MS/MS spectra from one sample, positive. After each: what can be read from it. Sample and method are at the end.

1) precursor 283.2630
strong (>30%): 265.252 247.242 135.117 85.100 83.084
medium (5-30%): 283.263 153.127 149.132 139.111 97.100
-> The ion is C18H35O2+. It comes off at 6.4 min.
Peaks: m/z 97.100 C7H13+ (C11H22O2 lost); m/z 135.117 C10H15+ (C8H20O2 lost); m/z 139.111 C9H15O+ (C9H20O lost); m/z 149.132 C11H17+ (C7H18O2 lost); m/z 153.127 C10H17O+ (C8H18O lost); m/z 265.252 C18H33O+ (H2O lost); m/z 283.263 C18H35O2+ (precursor)

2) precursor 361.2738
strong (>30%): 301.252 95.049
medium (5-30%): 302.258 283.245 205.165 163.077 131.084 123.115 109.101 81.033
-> The ion is C23H37O3+. It comes off at 7.1 min.
Peaks: m/z 81.033 C5H5O+; m/z 95.049 C6H7O+; m/z 109.101 C8H13+; m/z 123.115 C9H15+; m/z 131.084 C10H11+; m/z 301.252 C21H33O+ (C2H4O2 lost)
Possible structures for C23H36O3 [M+H]+ (probability): 14% 3alpha-Acetyloxy-5alpha-pregnan-20-one, CC(=O)OC1CCC2(C)C(CCC3C2CCC2(C)C(C(C)=O)CCC32)C1; 9% CC(=O)OC(C)C1CCC2C3CCC4CCCCC4(C)C3CC(=O)C12C; 6% CC(=O)OC1CCC2C3CCC4CC(C(C)=O)CCC4(C)C3CCC12C; 4% CC(=O)OC1CCC2CCC3C(CCC4(C)C(C(C)=O)CCC34)C2(C)C1; 3% CC(=O)OC1CCC2(C)C(CCC3C2CCC24COC(C)C2CCC34)C1; 64% not listed

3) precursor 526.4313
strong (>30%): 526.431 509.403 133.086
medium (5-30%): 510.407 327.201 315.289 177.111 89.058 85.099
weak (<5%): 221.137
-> Likely formula C27H56O8 ([M+NH4]+, ion C27H60NO8+). It comes off at 6.5 min.
Peaks: m/z 509.403 C27H57O8+ (NH3 lost); m/z 526.431 C27H60NO8+ (precursor)
Possible structures for C27H56O8 [M+NH4]+ (probability): 23% CCCCCCCCCCCCCOCCOCCOCCOCCOCCOCCOCCO; 16% CC(C)CCCCCCCCCCOCCOCCOCCOCCOCCOCCOCCO; 61% not listed

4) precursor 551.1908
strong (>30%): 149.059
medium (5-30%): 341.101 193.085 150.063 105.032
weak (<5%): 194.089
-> Likely formula C30H30O10 ([M+H]+, ion C30H31O10+). It comes off at 5.9 min.
Peaks: m/z 149.059 C9H9O2+; m/z 193.085 C11H13O3+; m/z 341.101 C19H17O6+
Possible structures for C30H30O10 [M+H]+ (probability): 22% O=C(OCCOCCOC(=O)c1ccccc1C(=O)OCCOCCOC(=O)c1ccccc1)c1ccccc1 (in silico); 78% not listed

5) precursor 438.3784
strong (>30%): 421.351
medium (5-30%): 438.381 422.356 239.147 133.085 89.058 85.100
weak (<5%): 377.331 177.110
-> Likely formula C23H48O6 ([M+NH4]+, ion C23H52NO6+). It comes off at 6.7 min.
Peaks: m/z 85.100 C6H13+; m/z 239.147 C10H23O6+ (C13H29N lost); m/z 421.351 C23H49O6+ (NH3 lost); m/z 438.381 C23H52NO6+ (precursor)
Possible structures for C23H48O6 [M+NH4]+ (probability): 37% 2-[2-[2-[2-(2-tridecoxyethoxy)ethoxy]ethoxy]ethoxy]ethanol, CCCCCCCCCCCCCOCCOCCOCCOCCOCCO; 3% CCCCCCCCCCC(C)COCCOCCOCCOCCOCCO (in silico); 60% not listed

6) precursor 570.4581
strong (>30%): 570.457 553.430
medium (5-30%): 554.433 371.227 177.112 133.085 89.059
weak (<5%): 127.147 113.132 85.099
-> Likely formula C29H60O9 ([M+NH4]+, ion C29H64NO9+). It comes off at 6.5 min.
Peaks: m/z 89.059 C4H9O2+; m/z 113.132 C8H17+; m/z 127.147 C9H19+; m/z 133.085 C6H13O3+; m/z 177.112 C8H17O4+; m/z 553.430 C29H61O9+ (NH3 lost); m/z 570.457 C29H64NO9+ (precursor)
Possible structures for C29H60O9 [M+NH4]+ (probability): 33% CCCCCCCCCCCCCOCCOCCOCCOCCOCCOCCOCCOCCO; 7% CC(C)CCCCCCCCCCOCCOCCOCCOCCOCCOCCOCCOCCO; 60% not listed

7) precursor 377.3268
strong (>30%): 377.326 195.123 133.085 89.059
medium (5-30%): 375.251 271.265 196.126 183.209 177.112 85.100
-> Likely formula C21H44O5 ([M+H]+, ion C21H45O5+). It comes off at 6.8 min.
Peaks: m/z 85.100 C6H13+; m/z 195.123 C8H19O5+ (C13H26 lost); m/z 377.326 C21H45O5+ (precursor)
Possible structures for C21H44O5 [M+H]+ (probability): 43% 2-[2-[2-(2-tridecoxyethoxy)ethoxy]ethoxy]ethanol, CCCCCCCCCCCCCOCCOCCOCCOCCO; 5% 2-[2-[2-[2-(11-methyldodecoxy)ethoxy]ethoxy]ethoxy]ethanol, CC(C)CCCCCCCCCCOCCOCCOCCOCCO; 52% not listed

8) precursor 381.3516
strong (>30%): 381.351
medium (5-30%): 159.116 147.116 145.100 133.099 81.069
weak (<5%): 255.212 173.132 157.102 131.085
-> The ion is C28H45+. It comes off at 8.1 min.
Peaks: m/z 81.069 C6H9+; m/z 131.085 C10H11+; m/z 145.100 C11H13+; m/z 147.116 C11H15+; m/z 159.116 C12H15+; m/z 173.132 C13H17+; m/z 381.351 C28H45+ (precursor)

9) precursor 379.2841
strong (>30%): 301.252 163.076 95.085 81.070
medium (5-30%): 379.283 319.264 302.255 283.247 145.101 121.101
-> The ion is C23H39O4+. It comes off at 5.9 min.
Peaks: m/z 81.070 C6H9+; m/z 95.085 C7H11+; m/z 121.101 C9H13+; m/z 145.101 C11H13+; m/z 301.252 C21H33O+ (C2H6O3 lost); m/z 379.283 C23H39O4+ (precursor)

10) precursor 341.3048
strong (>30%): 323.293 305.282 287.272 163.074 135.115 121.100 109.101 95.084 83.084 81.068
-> Likely formula C21H40O3 ([M+H]+, ion C21H41O3+). It comes off at 6.6 min.
Peaks: m/z 95.084 C7H11+; m/z 109.101 C8H13+; m/z 121.100 C9H13+; m/z 287.272 C21H35+ (3 H2O lost); m/z 305.282 C21H37O+ (2 H2O lost); m/z 323.293 C21H39O2+ (H2O lost)
Possible structures for C21H40O3 [M+H]+ (probability): 27% henicosa-12,15-diene-1,2,4-triol, CCCCCC=CCC=CCCCCCCCC(O)CC(O)CO; 5% henicosa-12,15-diene-1,2,3-triol, CCCCCC=CCC=CCCCCCCCCC(O)C(O)CO; 68% not listed

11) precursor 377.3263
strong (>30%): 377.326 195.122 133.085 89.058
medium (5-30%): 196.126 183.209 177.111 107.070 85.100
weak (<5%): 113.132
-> Likely formula C21H44O5 ([M+H]+, ion C21H45O5+). Likely class: Organooxygen compounds. It comes off at 6.8 min.
Peaks: m/z 107.070 C4H11O3+; m/z 113.132 C8H17+; m/z 195.122 C8H19O5+ (C13H26 lost); m/z 377.326 C21H45O5+ (precursor)
Possible structures for C21H44O5 [M+H]+ (probability): 43% 2-[2-[2-(2-tridecoxyethoxy)ethoxy]ethoxy]ethanol, CCCCCCCCCCCCCOCCOCCOCCOCCO; 5% 2-[2-[2-[2-(11-methyldodecoxy)ethoxy]ethoxy]ethoxy]ethanol, CC(C)CCCCCCCCCCOCCOCCOCCOCCO; 52% not listed

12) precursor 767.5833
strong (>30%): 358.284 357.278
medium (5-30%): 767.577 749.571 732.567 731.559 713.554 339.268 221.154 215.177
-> CC(CCC(=O)O)C1CCC2C3C(O)CC4CC(OC(=O)CCC(C)C5CCC6C7CCC8CC(O)CCC8(C)C7CC(O)C56C)CCC4(C)C3CCC12C or a close isomer (C48H78O7, [M+H]+). Likely class: Steroids and steroid derivatives. It comes off at 8.1 min.
Peaks: m/z 339.268 C24H35O+; m/z 357.278 C24H37O2+; m/z 731.559 C48H75O5+ (2 H2O lost); m/z 732.567 C48H76O5+•; m/z 767.577 C48H79O7+ (precursor)
Possible structures for C48H78O7 [M+H]+ (probability): 7% CC(CCC(=O)OC1CCC2(C)C(CCC3C2CC(O)C2(C)C(C(C)CCC(=O)O)CCC32)C1)C1CCC2C3CCC4CC(O)CCC4(C)C3CC(O)C12C; 7% CC(CCC(=O)OC1CCC2(C)C(C1)CC(O)C1C2CCC2(C)C(C(C)CCC(=O)O)CCC12)C1CCC2C3C(O)CC4CC(O)CCC4(C)C3CCC12C; 3% CC(CCC(=O)O)C1CCC2C3C(O)CC4CC(OC(=O)CCC(C)C5CCC6C7CCC8CC(O)CCC8(C)C7CC(O)C56C)CCC4(C)C3CCC12C; 83% not listed

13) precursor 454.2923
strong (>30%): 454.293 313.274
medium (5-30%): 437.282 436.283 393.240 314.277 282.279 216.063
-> Fragments are those of a lysophosphatidylethanolamine. Mass fits LPE 16:0, C21H44NO7P, as [M+H]+. It comes off at 5.7 min.
Peaks: m/z 216.063 C5H15NO6P+; m/z 454.293 C21H45NO7P+ (precursor)

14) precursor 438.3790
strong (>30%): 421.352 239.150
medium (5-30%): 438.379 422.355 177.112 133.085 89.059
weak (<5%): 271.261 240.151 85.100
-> Likely formula C23H48O6 ([M+NH4]+, ion C23H52NO6+). It comes off at 6.8 min.
Peaks: m/z 421.352 C23H49O6+ (NH3 lost); m/z 438.379 C23H52NO6+ (precursor)
Possible structures for C23H48O6 [M+NH4]+ (probability): 37% 2-[2-[2-[2-(2-tridecoxyethoxy)ethoxy]ethoxy]ethoxy]ethanol, CCCCCCCCCCCCCOCCOCCOCCOCCOCCO; 3% CCCCCCCCCCC(C)COCCOCCOCCOCCOCCO (in silico); 60% not listed

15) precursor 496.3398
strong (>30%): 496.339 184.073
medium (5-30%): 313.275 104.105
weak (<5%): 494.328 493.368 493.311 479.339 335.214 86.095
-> LPC 16:0, C24H50NO7P, [M+H]+; lysophosphatidylcholine by its class-specific fragments. Branching and the place of the chain on the backbone are not determined. It comes off at 5.8 min.
Peaks: m/z 86.095 C5H12N+; m/z 184.073 C5H15NO4P+; m/z 496.339 C24H51NO7P+ (precursor)

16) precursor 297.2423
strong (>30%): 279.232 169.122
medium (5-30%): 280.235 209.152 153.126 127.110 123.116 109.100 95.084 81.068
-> The ion is C18H33O3+. It comes off at 6.2 min.
Peaks: m/z 109.100 C8H13+ (C10H20O3 lost); m/z 123.116 C9H15+ (C9H18O3 lost); m/z 127.110 C8H15O+ (C10H18O2 lost); m/z 153.126 C10H17O+ (C8H16O2 lost); m/z 169.122 C10H17O2+ (C8H16O lost); m/z 209.152 C13H21O2+ (C5H12O lost); m/z 279.232 C18H31O2+ (H2O lost)

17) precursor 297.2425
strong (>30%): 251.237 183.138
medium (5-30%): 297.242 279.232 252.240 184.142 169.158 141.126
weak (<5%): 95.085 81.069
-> Likely formula C18H32O3 ([M+H]+, ion C18H33O3+). It comes off at 6.3 min.
Peaks: m/z 81.069 C6H9+; m/z 95.085 C7H11+; m/z 141.126 C9H17O+ (C9H16O2 lost); m/z 169.158 C11H21O+ (C7H12O2 lost); m/z 183.138 C11H19O2+ (C7H14O lost); m/z 297.242 C18H33O3+ (precursor)

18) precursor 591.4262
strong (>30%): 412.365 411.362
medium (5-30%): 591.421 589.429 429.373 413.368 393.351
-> Likely formula C35H58O7 ([M+H]+, ion C35H59O7+). It comes off at 7.1 min.
Peaks: m/z 411.362 C29H47O+ (C6H12O6 lost); m/z 591.421 C35H59O7+ (precursor)
Possible structures for C35H58O7 [M+H]+ (probability): 47% CCC(CCC(C)C1CCC2C3C(=O)C=C4CC(OC5OC(CO)C(O)C(O)C5O)CCC4(C)C3CCC12C)C(C)C; 53% not listed

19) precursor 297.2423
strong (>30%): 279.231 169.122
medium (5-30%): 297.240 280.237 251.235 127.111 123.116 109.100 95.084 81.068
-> The ion is C18H33O3+. It comes off at 6.3 min.
Peaks: m/z 95.084 C7H11+; m/z 109.100 C8H13+ (C10H20O3 lost); m/z 123.116 C9H15+ (C9H18O3 lost); m/z 127.111 C8H15O+ (C10H18O2 lost); m/z 169.122 C10H17O2+ (C8H16O lost); m/z 251.235 C17H31O+ (CH2O2 lost); m/z 279.231 C18H31O2+ (H2O lost); m/z 297.240 C18H33O3+ (precursor)

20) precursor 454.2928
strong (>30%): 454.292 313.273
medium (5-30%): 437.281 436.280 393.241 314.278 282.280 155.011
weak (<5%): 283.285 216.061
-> Lipid: LPE 16:0 (C21H44NO7P, [M+H]+). The spectrum gives chain length, not branching or attachment site. It comes off at 5.7 min.
Peaks: m/z 155.011 C3H8O5P+; m/z 313.273 C19H37O3+ (C2H8NO4P lost); m/z 436.280 C21H43NO6P+ (H2O lost); m/z 454.292 C21H45NO7P+ (precursor)

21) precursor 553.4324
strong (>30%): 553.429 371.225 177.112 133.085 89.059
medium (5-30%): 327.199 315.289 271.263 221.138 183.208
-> Likely formula C29H60O9 ([M+H]+, ion C29H61O9+). It comes off at 6.8 min.
Peaks: m/z 89.059 C4H9O2+; m/z 133.085 C6H13O3+; m/z 177.112 C8H17O4+; m/z 315.289 C19H39O3+; m/z 327.199 C14H31O8+; m/z 371.225 C16H35O9+ (C13H26 lost); m/z 553.429 C29H61O9+ (precursor)
Possible structures for C29H60O9 [M+H]+ (probability): 36% CCCCCCCCCCCCCOCCOCCOCCOCCOCCOCCOCCOCCO; 5% CC(C)CCCCCCCCCCOCCOCCOCCOCCOCCOCCOCCOCCO; 59% not listed

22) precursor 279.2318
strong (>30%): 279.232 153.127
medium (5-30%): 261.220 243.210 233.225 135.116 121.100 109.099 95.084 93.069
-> The ion is C18H31O2+. It comes off at 6.3 min.
Peaks: m/z 93.069 C7H9+ (C11H22O2 lost); m/z 95.084 C7H11+ (C11H20O2 lost); m/z 121.100 C9H13+ (C9H18O2 lost); m/z 135.116 C10H15+ (C8H16O2 lost); m/z 153.127 C10H17O+ (C8H14O lost); m/z 233.225 C17H29+ (CH2O2 lost); m/z 243.210 C18H27+ (2 H2O lost); m/z 261.220 C18H29O+ (H2O lost); m/z 279.232 C18H31O2+ (precursor)

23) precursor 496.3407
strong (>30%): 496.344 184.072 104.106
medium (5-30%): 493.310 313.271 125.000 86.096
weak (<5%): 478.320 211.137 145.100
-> Level 3: LPC 16:0 | C24H50NO7P | [M+H]+. It comes off at 5.7 min.
Peaks: m/z 86.096 C5H12N+; m/z 104.106 C5H14NO+; m/z 145.100 C11H13+; m/z 184.072 C5H15NO4P+; m/z 313.271 C19H37O3+ (C5H14NO4P lost)

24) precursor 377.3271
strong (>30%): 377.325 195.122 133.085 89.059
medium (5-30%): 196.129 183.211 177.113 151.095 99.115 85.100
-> Likely formula C21H44O5 ([M+H]+, ion C21H45O5+). Likely class: Organooxygen compounds. It comes off at 6.7 min.
Peaks: m/z 85.100 C6H13+; m/z 99.115 C7H15+; m/z 151.095 C6H15O4+; m/z 195.122 C8H19O5+ (C13H26 lost); m/z 377.325 C21H45O5+ (precursor)
Possible structures for C21H44O5 [M+H]+ (probability): 43% 2-[2-[2-(2-tridecoxyethoxy)ethoxy]ethoxy]ethanol, CCCCCCCCCCCCCOCCOCCOCCOCCO; 5% 2-[2-[2-[2-(11-methyldodecoxy)ethoxy]ethoxy]ethoxy]ethanol, CC(C)CCCCCCCCCCOCCOCCOCCOCCO; 52% not listed

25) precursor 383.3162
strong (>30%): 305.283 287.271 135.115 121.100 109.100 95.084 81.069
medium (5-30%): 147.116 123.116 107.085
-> Likely formula C23H42O4 ([M+H]+, ion C23H43O4+). It comes off at 7.2 min.
Peaks: m/z 81.069 C6H9+; m/z 95.084 C7H11+; m/z 107.085 C8H11+; m/z 109.100 C8H13+; m/z 121.100 C9H13+; m/z 123.116 C9H15+; m/z 135.115 C10H15+; m/z 147.116 C11H15+; m/z 305.283 C21H37O+ (C2H6O3 lost)
Possible structures for C23H42O4 [M+H]+ (probability): 37% 2,4-dihydroxyhenicosa-12,15-dienyl acetate, CCCCCC=CCC=CCCCCCCCC(O)CC(O)COC(C)=O; 63% not listed

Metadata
Organism: Homo sapiens
Instrument: maXis
This injection: material: feces
Project: Danone fermentation study
MassIVE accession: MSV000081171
